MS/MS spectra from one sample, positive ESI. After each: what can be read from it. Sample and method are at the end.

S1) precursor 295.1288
102.055 [3] / 119.043 [3] / 120.082 [29] C8H10N+ (loss of C6H9NO5) / 121.086 [4] / 130.040 [3] / 135.121 [4] / 136.077 [4] / 161.056 [2] / 166.086 [61] C9H12NO2+ (loss of C5H7NO3) / 167.099 [3] / 186.092 [7] C12H12NO+ (loss of C2H7NO4) / 187.099 [2] / 225.153 [3] / 227.082 [3] / 232.096 [6] C13H14NO3+ (loss of CH5NO2) / 249.123 [4] / 259.112 [4] / 261.100 [4] / 277.176 [3] / 278.102 [10] C14H16NO5+ (loss of NH3) / 278.150 [3] / 295.129 [100] precursor
-> [M+H]+ of C14H18N2O5. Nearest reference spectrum Glutamylphenylalanine, NC(CCC(=O)NC(Cc1ccccc1)C(=O)O)C(=O)O; the fit is partial, so an isomer is as likely. Belongs to Organic acids and derivatives / Carboxylic acids and derivatives. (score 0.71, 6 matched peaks). Eluted at 1.9 min.

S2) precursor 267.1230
81.068 [6] C6H9+ (loss of C8H10O5) / 85.063 [4] C5H9O+ (loss of C9H10O4) / 137.969 [4] / 139.075 [3] / 159.083 [7] / 165.087 [5] / 173.064 [4] / 179.069 [7] C10H11O3+ (loss of C4H8O2) / 185.132 [8] / 187.084 [6] / 189.051 [4] / 204.079 [5] / 204.976 [4] / 206.095 [5] / 207.097 [3] / 234.090 [4] / 237.111 [5] C13H17O4+ (loss of CH2O) / 249.112 [100] C14H17O4+ (loss of H2O) / 249.186 [4] / 250.118 [33] / 256.938 [3] / 265.208 [3]
-> Tentative composition C14H19O5+. Estimated probability 0.58. Eluted at 2.5 min.

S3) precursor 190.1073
95.080 [12] / 113.961 [11] / 144.102 [100] C7H14NO2+ (loss of CH2O2) / 147.068 [8] / 167.958 [10] / 173.093 [6] / 190.108 [38] precursor
-> Ion formula C8H16NO4+; adduct and structure open. Estimated probability 0.95. Eluted at 1.9 min.

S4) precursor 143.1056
85.066 [15] C5H9O+ (loss of C3H6O) / 91.055 [22] C7H7+ (loss of CH8O2) / 125.095 [100] C8H13O+ (loss of H2O) / 126.103 [11] / 131.977 [5] / 143.106 [74] precursor
-> Ion formula C8H15O2+; adduct and structure open. Estimated probability 1.00. Eluted at 1.3 min.

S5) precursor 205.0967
118.068 [4] / 144.080 [2] C10H10N+ (loss of CH3NO2) / 146.062 [12] / 159.090 [3] / 170.056 [2] / 188.071 [100] C11H10NO2+ (loss of NH3) / 189.073 [10] / 205.099 [33] precursor
-> Neutral formula C11H12N2O2 ([M+H]+); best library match Tryptophan, SMILES NC(Cc1c[nH]c2ccccc12)C(=O)O. Ambiguous: O=C(O)CNCc1c[nH]c2ccccc12 fits too. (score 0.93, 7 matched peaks). Eluted at 0.8 min.

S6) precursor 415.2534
89.061 [12] / 133.086 [46] C6H13O3+ / 175.096 [4] C8H15O4+ / 177.113 [32] C8H17O4+ / 178.115 [4] / 203.138 [2] / 215.136 [2] / 221.139 [7] C10H21O5+ (loss of C8H18O5) / 222.146 [2] / 231.102 [2] / 239.152 [3] / 265.162 [3] C12H25O6+ (loss of C6H14O4) / 283.174 [6] C12H27O7+ (loss of C6H12O3) / 309.190 [3] C14H29O7+ (loss of C4H10O3) / 327.206 [7] / 328.206 [2] / 371.225 [4] C16H35O9+ (loss of C2H4O) / 372.238 [3] / 395.179 [2] / 397.234 [3] / 413.221 [2] / 415.253 [100] precursor
-> [M+H]+ of C18H38O10. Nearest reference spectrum Nonaethylene glycol, OCCOCCOCCOCCOCCOCCOCCOCCOCCO; the fit is partial, so an isomer is as likely. Compound class: Organic oxygen compounds / Organooxygen compounds. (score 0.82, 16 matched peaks). Eluted at 2.6 min.

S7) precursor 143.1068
84.957 [37] / 97.064 [41] C6H9O+ (loss of C2H6O) / 97.097 [33] / 101.097 [60] C6H13O+ (loss of C2H2O) / 113.960 [36] / 125.096 [100] C8H13O+ (loss of H2O) / 143.105 [79] precursor
-> C8H15O2+; most likely C8H14O2 as [M+H]+. No structure assigned. Estimated probability 0.95. Eluted at 1.4 min.
Possible structures for C8H14O2 [M+H]+ (probability): ethyl 3-hexenoate, CCC=CCC(=O)OCC 43%; ethyl 2-hexenoate, CCCC=CC(=O)OCC 11%; CCCC1CCCC(=O)O1 8%; other 38%

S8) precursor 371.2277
89.060 [29] C4H9O2+ / 90.063 [11] / 133.085 [96] C6H13O3+ / 167.072 [9] / 177.111 [75] C8H17O4+ (loss of C8H18O5) / 185.082 [7] / 207.062 [7] / 239.146 [19] / 241.088 [11] / 253.096 [6] / 263.096 [8] / 265.172 [7] / 277.134 [6] / 283.176 [9] C12H27O7+ (loss of C4H8O2) / 329.163 [6] / 337.221 [9] / 339.685 [8] / 351.132 [7] / 351.192 [17] / 369.156 [12] / 369.208 [9] / 371.228 [100] precursor
-> Ion formula C16H35O9+; adduct and structure open. Estimated probability 0.98. Eluted at 2.4 min.

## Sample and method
Organism or sample type: Homo sapiens
Instrument: maXis
Preparation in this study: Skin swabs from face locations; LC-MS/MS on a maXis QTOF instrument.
Sample: material: facial skin swab; treatment: no cleanser (washout, water only); time: end of washout, week 4
Project: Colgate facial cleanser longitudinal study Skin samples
